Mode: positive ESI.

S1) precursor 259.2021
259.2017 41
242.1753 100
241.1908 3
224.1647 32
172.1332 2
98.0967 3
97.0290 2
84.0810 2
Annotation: Composition C13H27N2O3+; not identified further. (p = 0.99). Elutes at 106 s.
Candidates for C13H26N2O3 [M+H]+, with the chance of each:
NCCCCNC(=O)CCCCCCCC(=O)O (in silico): 0.09
9,13-diamino-8-oxotridecanoic acid, NCCCCC(N)C(=O)CCCCCCC(=O)O: 0.05
none of these: 0.86
Peaks:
259.2017 = C13H27N2O3+ (precursor)
242.1753 = C13H24NO3+ (NH3 lost)
224.1647 = C13H22NO2+ (H2O + NH3 lost)

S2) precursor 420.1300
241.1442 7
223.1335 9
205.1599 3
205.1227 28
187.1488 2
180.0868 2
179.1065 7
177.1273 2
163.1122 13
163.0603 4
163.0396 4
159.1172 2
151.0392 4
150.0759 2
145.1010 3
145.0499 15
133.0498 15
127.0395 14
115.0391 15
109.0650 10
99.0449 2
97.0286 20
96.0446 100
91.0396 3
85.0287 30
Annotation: Level 4: C20H22NO9+. Elutes at 121 s.
Peaks:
205.1227 = C13H17O2+
179.1065 = C11H15O2+
163.1122 = C11H15O+
151.0392 = C8H7O3+
145.0499 = C6H9O4+
133.0498 = C5H9O4+
127.0395 = C6H7O3+
115.0391 = C5H7O3+
109.0650 = C7H9O+
97.0286 = C5H5O2+
85.0287 = C4H5O2+

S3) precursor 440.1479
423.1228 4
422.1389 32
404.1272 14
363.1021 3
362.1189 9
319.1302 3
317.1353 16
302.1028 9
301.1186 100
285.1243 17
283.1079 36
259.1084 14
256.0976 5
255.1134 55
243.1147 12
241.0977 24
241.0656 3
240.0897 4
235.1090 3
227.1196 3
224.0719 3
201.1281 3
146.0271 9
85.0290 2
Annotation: C19H26N3O7S+; most likely C19H25N3O7S as [M+H]+. No structure assigned. (p = 0.97). Elutes at 122 s.
Peaks:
422.1389 = C19H24N3O6S+ (H2O lost)
404.1272 = C19H22N3O5S+ (2 H2O lost)
317.1353 = C13H21N2O7+
301.1186 = C16H17N2O4+
285.1243 = C16H17N2O3+
283.1079 = C16H15N2O3+
259.1084 = C14H15N2O3+
255.1134 = C15H15N2O2+
241.0977 = C14H13N2O2+
146.0271 = C5H8NO2S+

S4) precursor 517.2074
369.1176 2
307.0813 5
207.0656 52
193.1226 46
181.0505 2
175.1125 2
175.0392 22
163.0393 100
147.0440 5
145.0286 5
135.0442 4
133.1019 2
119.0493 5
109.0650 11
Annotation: Composition C27H33O10+; not identified further. (p = 0.99). Elutes at 157 s.
Peaks:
307.0813 = C15H15O7+
207.0656 = C11H11O4+
193.1226 = C12H17O2+
175.0392 = C10H7O3+
163.0393 = C9H7O3+
147.0440 = C9H7O2+
145.0286 = C9H5O2+
135.0442 = C8H7O2+
119.0493 = C8H7O+
109.0650 = C7H9O+

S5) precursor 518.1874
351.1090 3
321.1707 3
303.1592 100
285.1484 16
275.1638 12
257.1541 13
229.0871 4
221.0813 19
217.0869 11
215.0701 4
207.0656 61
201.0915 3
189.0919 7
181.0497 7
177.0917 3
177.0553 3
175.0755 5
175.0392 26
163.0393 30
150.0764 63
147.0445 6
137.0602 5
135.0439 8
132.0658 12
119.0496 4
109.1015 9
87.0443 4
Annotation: Composition C22H32NO13+; not identified further. (p = 0.93). Elutes at 135 s.
Peaks:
303.1592 = C18H23O4+
285.1484 = C18H21O3+
275.1638 = C17H23O3+
257.1541 = C17H21O2+
221.0813 = C12H13O4+
217.0869 = C13H13O3+
207.0656 = C11H11O4+
189.0919 = C12H13O2+
181.0497 = C9H9O4+
175.0755 = C11H11O2+
175.0392 = C10H7O3+
163.0393 = C9H7O3+
150.0764 = C5H12NO4+
147.0445 = C9H7O2+
137.0602 = C8H9O2+
135.0439 = C8H7O2+
119.0496 = C8H7O+
109.1015 = C8H13+
87.0443 = C4H7O2+

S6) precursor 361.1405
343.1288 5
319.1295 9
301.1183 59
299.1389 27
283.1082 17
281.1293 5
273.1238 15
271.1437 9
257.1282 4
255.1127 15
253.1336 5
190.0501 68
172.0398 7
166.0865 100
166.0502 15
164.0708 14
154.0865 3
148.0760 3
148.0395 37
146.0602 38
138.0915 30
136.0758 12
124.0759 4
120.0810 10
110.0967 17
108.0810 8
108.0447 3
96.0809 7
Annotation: C18H21N2O6+; most likely C18H20N2O6 as [M+H]+. No structure assigned. (p = 0.96). Elutes at 142 s.
Peaks:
343.1288 = C18H19N2O5+ (H2O lost)
319.1295 = C16H19N2O5+ (C2H2O lost)
301.1183 = C16H17N2O4+ (C2H4O2 lost)
299.1389 = C17H19N2O3+ (CH2O3 lost)
283.1082 = C16H15N2O3+ (C2H6O3 lost)
281.1293 = C17H17N2O2+ (CH4O4 lost)
273.1238 = C15H17N2O3+ (C3H4O3 lost)
271.1437 = C16H19N2O2+ (C2H2O4 lost)
257.1282 = C15H17N2O2+
255.1127 = C15H15N2O2+
253.1336 = C16H17N2O+
190.0501 = C10H8NO3+
172.0398 = C10H6NO2+
166.0865 = C9H12NO2+
166.0502 = C8H8NO3+
164.0708 = C9H10NO2+
148.0395 = C8H6NO2+
146.0602 = C9H8NO+
138.0915 = C8H12NO+
136.0758 = C8H10NO+
120.0810 = C8H10N+
110.0967 = C7H12N+
108.0810 = C7H10N+
96.0809 = C6H10N+

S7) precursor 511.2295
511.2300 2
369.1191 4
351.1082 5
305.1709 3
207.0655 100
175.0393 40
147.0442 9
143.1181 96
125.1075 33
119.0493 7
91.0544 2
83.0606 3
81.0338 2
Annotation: C24H35N2O10+; most likely C24H34N2O10 as [M+H]+. No structure assigned. (p = 0.92). Elutes at 145 s.
Peaks:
511.2300 = C24H35N2O10+ (precursor)
351.1082 = C17H19O8+
207.0655 = C11H11O4+
175.0393 = C10H7O3+
147.0442 = C9H7O2+
143.1181 = C7H15N2O+
125.1075 = C7H13N2+
119.0493 = C8H7O+

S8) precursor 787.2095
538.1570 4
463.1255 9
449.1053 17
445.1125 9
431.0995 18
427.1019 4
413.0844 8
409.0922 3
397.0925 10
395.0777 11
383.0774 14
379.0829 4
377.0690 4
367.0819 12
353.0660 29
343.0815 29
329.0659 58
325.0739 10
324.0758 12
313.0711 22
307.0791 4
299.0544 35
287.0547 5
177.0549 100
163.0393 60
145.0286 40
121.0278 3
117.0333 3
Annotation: C37H39O19+; most likely C37H38O19 as [M+H]+. No structure assigned. Likely class: Flavonoids. (p = 0.97). Elutes at 153 s.
Candidates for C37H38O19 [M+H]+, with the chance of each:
COc1cc(C=CC(=O)OCC2OC(OC3C(c4c(O)cc5oc(-c6ccc(O)c(O)c6)cc(=O)c5c4O)OC(CO)C(O)C3O)C(O)C(O)C2O)ccc1O: 0.16
7-O-(6-feruoylglucosyl)isoorientin, COc1cc(C=CC(=O)OCC2OC(Oc3cc4oc(-c5ccc(O)c(O)c5)cc(=O)c4c(O)c3C3OC(CO)C(O)C(O)C3O)C(O)C(O)C2O)ccc1O: 0.08
none of these: 0.76
Peaks:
463.1255 = C22H23O11+
445.1125 = C22H21O10+
431.0995 = C21H19O10+
397.0925 = C21H17O8+
395.0777 = C21H15O8+
383.0774 = C20H15O8+
367.0819 = C20H15O7+
353.0660 = C19H13O7+
343.0815 = C18H15O7+
329.0659 = C17H13O7+
313.0711 = C17H13O6+
299.0544 = C16H11O6+
287.0547 = C15H11O6+
177.0549 = C10H9O3+
163.0393 = C9H7O3+
145.0286 = C9H5O2+

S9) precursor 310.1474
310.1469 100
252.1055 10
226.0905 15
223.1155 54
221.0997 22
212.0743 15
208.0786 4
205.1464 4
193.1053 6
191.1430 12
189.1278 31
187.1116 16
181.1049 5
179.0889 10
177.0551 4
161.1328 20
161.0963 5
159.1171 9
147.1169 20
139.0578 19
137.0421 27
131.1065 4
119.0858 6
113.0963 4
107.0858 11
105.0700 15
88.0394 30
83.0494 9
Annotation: Composition C16H24NO3S+; not identified further. (p = 0.97). Elutes at 110 s.
Peaks:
310.1469 = C16H24NO3S+ (precursor)
252.1055 = C13H18NO2S+ (C3H6O lost)
226.0905 = C11H16NO2S+ (C5H8O lost)
223.1155 = C13H19OS+ (C3H5NO2 lost)
221.0997 = C13H17OS+ (C3H7NO2 lost)
212.0743 = C10H14NO2S+ (C6H10O lost)
208.0786 = C11H14NOS+
193.1053 = C12H17S+
191.1430 = C13H19O+
189.1278 = C13H17O+
187.1116 = C13H15O+
181.1049 = C11H17S+
179.0889 = C11H15S+
177.0551 = C10H9O3+
161.1328 = C12H17+
161.0963 = C11H13O+
159.1171 = C12H15+
147.1169 = C11H15+
139.0578 = C8H11S+
137.0421 = C8H9S+
131.1065 = C7H15O2+
119.0858 = C9H11+
113.0963 = C7H13O+
107.0858 = C8H11+
105.0700 = C8H9+
88.0394 = C3H6NO2+
83.0494 = C5H7O+

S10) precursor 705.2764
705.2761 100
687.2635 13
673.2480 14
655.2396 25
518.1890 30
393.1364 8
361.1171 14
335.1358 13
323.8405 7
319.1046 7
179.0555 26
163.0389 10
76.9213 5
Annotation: C34H40F3N4O9+ fits the precursor and fragments; [M+H]+ of C34H39F3N4O9. Structure not assigned. Elutes at 155 s.
Peaks:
705.2761 = C34H40F3N4O9+ (precursor)
687.2635 = C34H38F3N4O8+ (H2O lost)
673.2480 = C33H36F3N4O8+ (CH4O lost)
655.2396 = C33H34F3N4O7+ (CH6O2 lost)
518.1890 = C26H27F3N3O5+
179.0555 = C6H11O6+
163.0389 = C9H7O3+

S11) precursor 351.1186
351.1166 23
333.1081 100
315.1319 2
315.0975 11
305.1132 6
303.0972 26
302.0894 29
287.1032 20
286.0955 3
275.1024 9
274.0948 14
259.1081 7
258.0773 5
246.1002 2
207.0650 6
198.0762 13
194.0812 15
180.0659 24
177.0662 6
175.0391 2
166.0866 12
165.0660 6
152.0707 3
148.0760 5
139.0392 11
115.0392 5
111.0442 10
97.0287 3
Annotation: Composition C16H19N2O7+; not identified further. (p = 0.99). Elutes at 127 s.
Peaks:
351.1166 = C16H19N2O7+ (precursor)
333.1081 = C16H17N2O6+ (H2O lost)
315.0975 = C16H15N2O5+ (2 H2O lost)
305.1132 = C15H17N2O5+ (CH2O2 lost)
303.0972 = C15H15N2O5+ (CH4O2 lost)
302.0894 = C15H14N2O5+•
287.1032 = C15H15N2O4+ (CH2O2 + H2O lost)
275.1024 = C14H15N2O4+ (C2H4O3 lost)
274.0948 = C14H14N2O4+•
259.1081 = C14H15N2O3+ (C2H4O4 lost)
258.0773 = C14H12NO4+ (C2H7NO3 lost)
207.0650 = C11H11O4+
198.0762 = C9H12NO4+
194.0812 = C10H12NO3+
180.0659 = C9H10NO3+
177.0662 = C9H9N2O2+
166.0866 = C9H12NO2+
165.0660 = C8H9N2O2+
148.0760 = C9H10NO+
139.0392 = C7H7O3+
115.0392 = C5H7O3+
111.0442 = C6H7O2+

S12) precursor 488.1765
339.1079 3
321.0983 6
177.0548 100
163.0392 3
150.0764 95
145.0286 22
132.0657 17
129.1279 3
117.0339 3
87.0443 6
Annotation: Precursor ion composition C21H30NO12+; no structure assigned. Elutes at 133 s.
Peaks:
321.0983 = C16H17O7+
177.0548 = C10H9O3+
150.0764 = C5H12NO4+
145.0286 = C9H5O2+
87.0443 = C4H7O2+

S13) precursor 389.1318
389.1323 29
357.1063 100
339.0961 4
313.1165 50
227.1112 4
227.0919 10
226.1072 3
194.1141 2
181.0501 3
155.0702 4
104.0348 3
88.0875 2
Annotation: C17H22N2NaO7+; most likely C17H22N2O7 as [M+Na]+. No structure assigned. Another ion of the same compound would help confirm this. (p = 0.91). Elutes at 110 s.
Peaks:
389.1323 = C17H22N2NaO7+ (precursor)
357.1063 = C16H18N2NaO6+ (CH4O lost)
313.1165 = C15H18N2NaO4+ (C2H4O3 lost)
227.0919 = C11H15O5+

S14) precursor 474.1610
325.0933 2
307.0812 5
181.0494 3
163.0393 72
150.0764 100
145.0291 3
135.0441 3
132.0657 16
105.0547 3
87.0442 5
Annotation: Composition C20H28NO12+; not identified further. (p = 1.00). Elutes at 114 s.
Peaks:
307.0812 = C15H15O7+
163.0393 = C9H7O3+
150.0764 = C5H12NO4+
132.0657 = C5H10NO3+
87.0442 = C4H7O2+

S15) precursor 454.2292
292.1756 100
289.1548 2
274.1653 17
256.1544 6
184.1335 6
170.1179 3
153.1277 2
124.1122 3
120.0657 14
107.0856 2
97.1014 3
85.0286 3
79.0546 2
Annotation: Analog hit: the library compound | COc1ccc(NCC(O)C(O)C(OC2OC(CO)C(O)C(O)C2O)C(O)CO)cc1 | [M+H]+ | delta +4.0313 | +H4. Likely C19H35NO11, observed as [M+H]+. Treat the relationship as a lead only. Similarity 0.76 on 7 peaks. Elutes at 130 s.
Peaks:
292.1756 = C13H26NO6+
274.1653 = C13H24NO5+
256.1544 = C13H22NO4+
170.1179 = C9H16NO2+
85.0286 = C4H5O2+

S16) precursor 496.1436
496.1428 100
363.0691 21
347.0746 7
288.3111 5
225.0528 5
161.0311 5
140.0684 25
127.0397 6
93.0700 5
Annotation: Composition C20H27NNaO12+; not identified further. Another ion of the same compound would help confirm this. (p = 0.98). Elutes at 114 s.
Peaks:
496.1428 = C20H27NNaO12+ (precursor)
363.0691 = C15H16NaO9+
347.0746 = C15H16NaO8+
225.0528 = C12H10NaO3+
140.0684 = C5H11NNaO2+
127.0397 = C6H7O3+
93.0700 = C7H9+

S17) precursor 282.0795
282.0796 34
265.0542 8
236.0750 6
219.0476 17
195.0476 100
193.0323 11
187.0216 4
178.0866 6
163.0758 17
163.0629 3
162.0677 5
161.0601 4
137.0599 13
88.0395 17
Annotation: Ion formula probably C13H16NO4S+. (p = 0.74). Elutes at 97 s.
Peaks:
282.0796 = C13H16NO4S+ (precursor)
265.0542 = C13H13O4S+ (NH3 lost)
236.0750 = C12H14NO2S+ (CH2O2 lost)
219.0476 = C12H11O2S+ (CH5NO2 lost)
195.0476 = C10H11O2S+ (C3H5NO2 lost)
193.0323 = C10H9O2S+ (C3H7NO2 lost)
178.0866 = C10H12NO2+
163.0758 = C10H11O2+
161.0601 = C10H9O2+
137.0599 = C8H9O2+
88.0395 = C3H6NO2+

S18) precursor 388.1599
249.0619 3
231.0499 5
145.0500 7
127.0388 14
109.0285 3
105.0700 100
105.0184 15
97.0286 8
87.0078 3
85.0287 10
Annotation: C17H26NO9+; most likely C17H22O9 as [M+NH4]+. No structure assigned. (p = 0.99). Elutes at 155 s.
Candidates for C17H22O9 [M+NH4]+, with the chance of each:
CC(OC1OC(COC(=O)CC(=O)O)C(O)C(O)C1O)c1ccccc1 (in silico): 0.19
O=C(O)CC(=O)OCC1OC(OCCc2ccccc2)C(O)C(O)C1O (in silico): 0.03
none of these: 0.78
Peaks:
231.0499 = C9H11O7+
145.0500 = C6H9O4+
127.0388 = C6H7O3+
105.0700 = C8H9+
105.0184 = C3H5O4+
97.0286 = C5H5O2+
85.0287 = C4H5O2+

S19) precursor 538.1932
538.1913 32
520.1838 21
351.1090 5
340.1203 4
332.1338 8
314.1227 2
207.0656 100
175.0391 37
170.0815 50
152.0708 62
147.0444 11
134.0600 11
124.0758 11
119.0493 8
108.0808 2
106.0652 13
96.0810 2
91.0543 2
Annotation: Composition C25H32NO12+; not identified further. (p = 0.99). Elutes at 136 s.
Peaks:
538.1913 = C25H32NO12+ (precursor)
520.1838 = C25H30NO11+ (H2O lost)
351.1090 = C17H19O8+
332.1338 = C14H22NO8+
207.0656 = C11H11O4+
175.0391 = C10H7O3+
170.0815 = C8H12NO3+
152.0708 = C8H10NO2+
147.0444 = C9H7O2+
134.0600 = C8H8NO+
124.0758 = C7H10NO+
119.0493 = C8H7O+
106.0652 = C7H8N+

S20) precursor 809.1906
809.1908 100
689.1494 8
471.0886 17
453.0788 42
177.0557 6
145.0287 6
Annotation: C37H38NaO19+; most likely C37H38O19 as [M+Na]+. No structure assigned. Likely class: Flavonoids. (p = 0.99). Elutes at 147 s.
Candidates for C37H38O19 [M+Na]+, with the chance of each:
COc1cc(C=CC(=O)OCC2OC(OC3C(c4c(O)cc5oc(-c6ccc(O)c(O)c6)cc(=O)c5c4O)OC(CO)C(O)C3O)C(O)C(O)C2O)ccc1O: 0.10
none of these: 0.90
Peaks:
809.1908 = C37H38NaO19+ (precursor)
471.0886 = C21H20NaO11+
453.0788 = C21H18NaO10+
177.0557 = C10H9O3+
145.0287 = C9H5O2+

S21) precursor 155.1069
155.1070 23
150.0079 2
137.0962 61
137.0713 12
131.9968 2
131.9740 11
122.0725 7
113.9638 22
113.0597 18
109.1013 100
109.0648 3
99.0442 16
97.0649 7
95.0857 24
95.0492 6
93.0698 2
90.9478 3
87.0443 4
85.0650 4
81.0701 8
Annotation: C9H15O2+; most likely C9H14O2 as [M+H]+. No structure assigned. (p = 0.93). Elutes at 88 s.
Candidates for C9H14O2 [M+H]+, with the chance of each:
2-nonen-4-olide, CCCCCC1C=CC(=O)O1: 0.43
2-butan-2-yl-2,3-dihydropyran-6-one, CCC(C)C1CC=CC(=O)O1: 0.05
2-butyl-3-methyl-2H-furan-5-one, CCCCC1OC(=O)C=C1C: 0.03
none of these: 0.49
Peaks:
155.1070 = C9H15O2+ (precursor)
137.0962 = C9H13O+ (H2O lost)
113.0597 = C6H9O2+ (C3H6 lost)
109.1013 = C8H13+ (CH2O2 lost)
99.0442 = C5H7O2+ (C4H8 lost)
97.0649 = C6H9O+ (C3H6O lost)
95.0857 = C7H11+ (C2H4O2 lost)
95.0492 = C6H7O+ (C3H8O lost)
87.0443 = C4H7O2+ (C5H8 lost)
85.0650 = C5H9O+ (C4H6O lost)
81.0701 = C6H9+ (C3H6O2 lost)

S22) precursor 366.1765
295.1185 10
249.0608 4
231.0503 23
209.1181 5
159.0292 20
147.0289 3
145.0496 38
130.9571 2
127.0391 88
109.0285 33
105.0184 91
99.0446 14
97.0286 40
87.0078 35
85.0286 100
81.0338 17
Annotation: C15H28NO9+; most likely C15H24O9 as [M+NH4]+. No structure assigned. (p = 0.99). Elutes at 162 s.
Candidates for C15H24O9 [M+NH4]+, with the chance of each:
CCC=CCCOC1OC(COC(=O)CC(=O)O)C(O)C(O)C1O: 0.43
none of these: 0.57
Peaks:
295.1185 = C15H19O6+ (H9NO3 lost)
209.1181 = C12H17O3+
159.0292 = C6H7O5+
145.0496 = C6H9O4+
127.0391 = C6H7O3+
109.0285 = C6H5O2+
105.0184 = C3H5O4+
99.0446 = C5H7O2+
97.0286 = C5H5O2+
87.0078 = C3H3O3+
85.0286 = C4H5O2+
81.0338 = C5H5O+

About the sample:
Organism or sample type: Cucumis melo
Instrument: Q Exactive
Study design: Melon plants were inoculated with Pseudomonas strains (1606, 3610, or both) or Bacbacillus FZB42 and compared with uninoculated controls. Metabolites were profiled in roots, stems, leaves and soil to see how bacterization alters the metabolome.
Run details: material: leaf 4; treatment: Pseudomonas 1606 and 3610 together
Study: bacterized plants
Tags: Bacterized plants
MassIVE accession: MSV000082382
